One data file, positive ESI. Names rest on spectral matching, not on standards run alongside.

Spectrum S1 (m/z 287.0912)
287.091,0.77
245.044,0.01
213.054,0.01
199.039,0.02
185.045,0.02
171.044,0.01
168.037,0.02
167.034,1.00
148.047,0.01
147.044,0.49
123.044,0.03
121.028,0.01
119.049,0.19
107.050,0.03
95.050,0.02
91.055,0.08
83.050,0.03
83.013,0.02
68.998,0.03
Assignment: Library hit: Sakuranetin; C16H14O5; [M+H]+; COc1cc(O)c2c(c1)OC(c1ccc(O)cc1)CC2=O. Collision energy 27.5.

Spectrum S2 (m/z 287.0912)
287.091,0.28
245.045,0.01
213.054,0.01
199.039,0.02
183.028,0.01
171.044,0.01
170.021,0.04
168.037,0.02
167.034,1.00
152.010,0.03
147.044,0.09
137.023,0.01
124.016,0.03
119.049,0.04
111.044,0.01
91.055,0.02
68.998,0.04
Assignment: Likely formula C16H14O5 ([M+H]+, ion C16H15O5+). Class: Flavonoids. Collision energy 27.5.

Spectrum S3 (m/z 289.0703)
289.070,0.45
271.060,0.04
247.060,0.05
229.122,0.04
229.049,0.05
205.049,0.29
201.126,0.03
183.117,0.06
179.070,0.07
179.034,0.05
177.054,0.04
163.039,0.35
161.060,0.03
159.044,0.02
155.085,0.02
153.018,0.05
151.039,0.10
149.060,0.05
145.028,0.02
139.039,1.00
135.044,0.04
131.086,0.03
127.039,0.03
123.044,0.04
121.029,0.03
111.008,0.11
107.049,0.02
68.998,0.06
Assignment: Likely formula C15H12O6 ([M+H]+, ion C15H13O6+). Collision energy 27.5.
Structure candidates, most likely first: 2-(3,4-dihydroxyphenyl)-2H-chromene-3,5,7-triol, OC1=Cc2c(O)cc(O)cc2OC1c1ccc(O)c(O)c1 as [M+H]+ 0.08; Epigallocatechin, Oc1cc(O)c2c(c1)OC(c1cc(O)c(O)c(O)c1)C(O)C2 as [M+H-H2O]+ 0.04; something else 0.88

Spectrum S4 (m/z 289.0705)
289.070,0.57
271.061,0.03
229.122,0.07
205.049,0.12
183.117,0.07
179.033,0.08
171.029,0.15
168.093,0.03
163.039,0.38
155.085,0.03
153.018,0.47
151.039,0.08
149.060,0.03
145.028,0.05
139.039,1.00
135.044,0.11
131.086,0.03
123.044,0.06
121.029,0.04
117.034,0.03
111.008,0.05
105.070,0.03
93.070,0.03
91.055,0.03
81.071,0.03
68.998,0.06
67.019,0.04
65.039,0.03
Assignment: Likely formula C15H12O6 ([M+H]+, ion C15H13O6+). Collision energy 27.5.
Structure candidates, most likely first: 2-(3,4-dihydroxyphenyl)-2H-chromene-3,5,7-triol, OC1=Cc2c(O)cc(O)cc2OC1c1ccc(O)c(O)c1 as [M+H]+ 0.08; Epigallocatechin, Oc1cc(O)c2c(c1)OC(c1cc(O)c(O)c(O)c1)C(O)C2 as [M+H-H2O]+ 0.04; something else 0.88

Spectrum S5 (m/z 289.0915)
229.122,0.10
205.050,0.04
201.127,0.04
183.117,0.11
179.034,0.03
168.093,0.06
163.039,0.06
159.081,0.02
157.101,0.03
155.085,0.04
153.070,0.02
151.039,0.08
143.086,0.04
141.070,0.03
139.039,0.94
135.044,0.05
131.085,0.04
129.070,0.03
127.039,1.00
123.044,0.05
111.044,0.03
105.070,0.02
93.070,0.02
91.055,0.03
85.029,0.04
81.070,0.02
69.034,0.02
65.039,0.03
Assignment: Ion formula C12H17O8+; adduct and structure open. Class: Organooxygen compounds. Collision energy 27.5.

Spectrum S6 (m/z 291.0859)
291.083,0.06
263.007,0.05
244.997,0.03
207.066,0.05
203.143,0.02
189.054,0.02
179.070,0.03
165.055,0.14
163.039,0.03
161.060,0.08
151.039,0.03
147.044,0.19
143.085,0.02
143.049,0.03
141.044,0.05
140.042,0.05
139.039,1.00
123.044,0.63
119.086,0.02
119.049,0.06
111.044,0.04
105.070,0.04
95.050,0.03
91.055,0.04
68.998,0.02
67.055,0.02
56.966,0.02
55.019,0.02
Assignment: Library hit: epicatechin; C15H14O6; [M+H]+; c1(O)ccc(C2Oc3cc(O)cc(O)c3CC2O)cc1O. Alternative with the same formula: 3`,4,4`,5,7-Pentahydroxyflavan (Oc1cc(O)c2c(c1)OC(c1ccc(O)c(O)c1)CC2O). Collision energy 27.5.

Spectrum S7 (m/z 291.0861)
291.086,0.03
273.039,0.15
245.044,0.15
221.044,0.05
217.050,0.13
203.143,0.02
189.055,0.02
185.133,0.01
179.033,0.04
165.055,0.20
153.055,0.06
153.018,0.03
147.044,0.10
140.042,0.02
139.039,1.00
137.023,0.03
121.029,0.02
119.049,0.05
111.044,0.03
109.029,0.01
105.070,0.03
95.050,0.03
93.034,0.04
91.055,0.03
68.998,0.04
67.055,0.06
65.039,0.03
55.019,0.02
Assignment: Likely formula C15H14O6 ([M+H]+, ion C15H15O6+). Collision energy 27.5.
Structure candidates for C15H14O6 [M+H]+, most likely first: Oc1cc(O)c2c(c1)OC(O)(c1ccc(O)c(O)c1)CC2 0.07; O=C1C=CC(C2Oc3cc(O)cc(O)c3CC2O)CC1=O 0.07; Oc1cc(O)c2c(c1)OC(c1cc(O)c(O)c(O)c1)CC2 0.06; O=C(CCc1c(O)cc(O)cc1O)c1ccc(O)c(O)c1 (in silico) 0.05; something else 0.75

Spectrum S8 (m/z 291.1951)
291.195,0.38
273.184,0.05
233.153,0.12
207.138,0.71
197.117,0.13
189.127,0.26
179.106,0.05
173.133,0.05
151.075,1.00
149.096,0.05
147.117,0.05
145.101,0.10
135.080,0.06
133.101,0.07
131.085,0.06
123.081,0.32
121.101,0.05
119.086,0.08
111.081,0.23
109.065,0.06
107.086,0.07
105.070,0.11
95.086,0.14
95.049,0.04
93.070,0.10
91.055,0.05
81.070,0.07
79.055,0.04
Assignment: Ion formula C18H27O3+; adduct and structure open. Collision energy 27.5.

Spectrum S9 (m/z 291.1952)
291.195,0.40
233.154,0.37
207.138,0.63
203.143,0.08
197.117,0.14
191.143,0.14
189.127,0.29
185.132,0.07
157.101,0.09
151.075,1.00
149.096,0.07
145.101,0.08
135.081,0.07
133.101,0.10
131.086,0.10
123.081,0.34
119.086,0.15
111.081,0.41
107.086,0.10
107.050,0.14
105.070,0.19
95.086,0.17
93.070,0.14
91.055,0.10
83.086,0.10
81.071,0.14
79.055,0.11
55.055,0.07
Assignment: Ion formula C18H27O3+; adduct and structure open. Collision energy 27.5.

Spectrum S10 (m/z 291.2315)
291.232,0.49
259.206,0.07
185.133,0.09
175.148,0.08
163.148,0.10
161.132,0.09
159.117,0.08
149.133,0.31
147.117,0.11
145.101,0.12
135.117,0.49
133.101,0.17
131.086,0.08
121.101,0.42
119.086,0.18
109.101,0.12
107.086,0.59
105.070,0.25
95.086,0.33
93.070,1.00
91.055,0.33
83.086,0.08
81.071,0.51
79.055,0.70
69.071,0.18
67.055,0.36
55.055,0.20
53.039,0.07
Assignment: Ion formula C19H31O2+; adduct and structure open. Class: Fatty Acyls. Collision energy 27.5.

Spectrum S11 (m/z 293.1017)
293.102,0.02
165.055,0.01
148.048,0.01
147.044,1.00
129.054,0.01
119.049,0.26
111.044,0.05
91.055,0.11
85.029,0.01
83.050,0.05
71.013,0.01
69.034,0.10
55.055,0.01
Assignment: Ion formula C15H17O6+; adduct and structure open. Class: Cinnamic acids and derivatives. Collision energy 27.5.

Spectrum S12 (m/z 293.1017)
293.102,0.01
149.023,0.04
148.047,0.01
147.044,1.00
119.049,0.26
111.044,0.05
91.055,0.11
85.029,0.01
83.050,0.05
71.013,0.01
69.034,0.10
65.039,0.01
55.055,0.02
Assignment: Ion formula C15H17O6+; adduct and structure open. Collision energy 27.5.

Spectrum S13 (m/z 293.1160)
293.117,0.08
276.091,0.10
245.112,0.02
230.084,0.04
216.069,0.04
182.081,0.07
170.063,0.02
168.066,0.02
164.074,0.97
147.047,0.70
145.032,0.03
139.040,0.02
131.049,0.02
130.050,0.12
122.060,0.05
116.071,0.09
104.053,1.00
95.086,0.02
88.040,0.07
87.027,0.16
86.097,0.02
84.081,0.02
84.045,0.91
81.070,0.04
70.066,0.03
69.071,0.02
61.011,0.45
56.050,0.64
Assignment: Likely formula C11H20N2O5S ([M+H]+, ion C11H21N2O5S+). Collision energy 27.5.
Structure candidates for C11H20N2O5S [M+H]+, most likely first: COC(=O)C(CCSC)NC(=O)CCC(N)C(=O)O (in silico) 0.21; something else 0.79

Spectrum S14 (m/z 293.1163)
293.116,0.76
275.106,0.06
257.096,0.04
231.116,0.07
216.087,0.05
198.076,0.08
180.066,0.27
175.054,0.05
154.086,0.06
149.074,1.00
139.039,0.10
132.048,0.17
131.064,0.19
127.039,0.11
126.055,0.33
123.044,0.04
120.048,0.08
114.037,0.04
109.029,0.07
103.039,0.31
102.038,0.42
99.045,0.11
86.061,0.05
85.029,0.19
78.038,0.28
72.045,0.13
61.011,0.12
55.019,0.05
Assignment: Ion formula C11H21N2O5S+; adduct and structure open. Collision energy 27.5.

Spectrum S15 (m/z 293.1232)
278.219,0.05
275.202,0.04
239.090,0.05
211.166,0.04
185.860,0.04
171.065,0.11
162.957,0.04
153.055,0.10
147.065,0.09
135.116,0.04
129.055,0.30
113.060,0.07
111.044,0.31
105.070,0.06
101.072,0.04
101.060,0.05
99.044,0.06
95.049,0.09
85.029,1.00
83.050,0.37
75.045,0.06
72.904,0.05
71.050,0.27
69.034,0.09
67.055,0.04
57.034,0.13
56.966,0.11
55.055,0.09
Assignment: Ion formula C12H21O8+; adduct and structure open. Collision energy 27.5.

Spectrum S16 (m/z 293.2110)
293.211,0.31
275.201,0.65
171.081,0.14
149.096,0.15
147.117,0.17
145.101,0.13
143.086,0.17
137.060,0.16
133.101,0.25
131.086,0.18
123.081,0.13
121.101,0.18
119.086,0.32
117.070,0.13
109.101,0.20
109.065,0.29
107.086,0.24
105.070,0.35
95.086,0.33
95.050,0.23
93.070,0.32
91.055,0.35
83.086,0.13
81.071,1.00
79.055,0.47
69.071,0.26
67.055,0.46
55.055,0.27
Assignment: Ion formula C18H29O3+; adduct and structure open. Class: Fatty Acyls. Collision energy 27.5.

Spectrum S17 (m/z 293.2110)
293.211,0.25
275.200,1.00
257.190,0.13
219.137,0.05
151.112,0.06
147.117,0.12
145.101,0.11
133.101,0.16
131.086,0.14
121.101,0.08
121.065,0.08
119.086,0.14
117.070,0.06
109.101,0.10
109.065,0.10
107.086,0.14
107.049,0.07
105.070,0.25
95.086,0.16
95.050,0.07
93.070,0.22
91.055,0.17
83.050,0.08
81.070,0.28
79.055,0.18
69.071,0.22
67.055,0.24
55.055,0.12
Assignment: Likely formula C18H28O3 ([M+H]+, ion C18H29O3+). Class: Fatty Acyls. Collision energy 27.5.

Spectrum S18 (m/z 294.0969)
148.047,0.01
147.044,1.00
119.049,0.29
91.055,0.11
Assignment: Ion formula C14H16NO6+; adduct and structure open. Class: Cinnamic acids and derivatives. Collision energy 27.5.

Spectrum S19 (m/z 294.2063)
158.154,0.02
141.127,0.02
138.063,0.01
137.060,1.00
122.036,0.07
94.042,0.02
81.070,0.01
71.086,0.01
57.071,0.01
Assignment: Ion formula C17H28NO3+; adduct and structure open. Collision energy 27.5.

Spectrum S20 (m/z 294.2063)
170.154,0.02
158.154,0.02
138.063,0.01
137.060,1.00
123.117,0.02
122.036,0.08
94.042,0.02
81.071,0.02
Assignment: Ion formula C17H28NO3+; adduct and structure open. Class: Phenols. Collision energy 27.5.

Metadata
Species named by the depositors: Morella rubra
Acquired on: Q Exactive
Project: Reference metabolome of Morella rubra, several tissues, redundant spectra removed
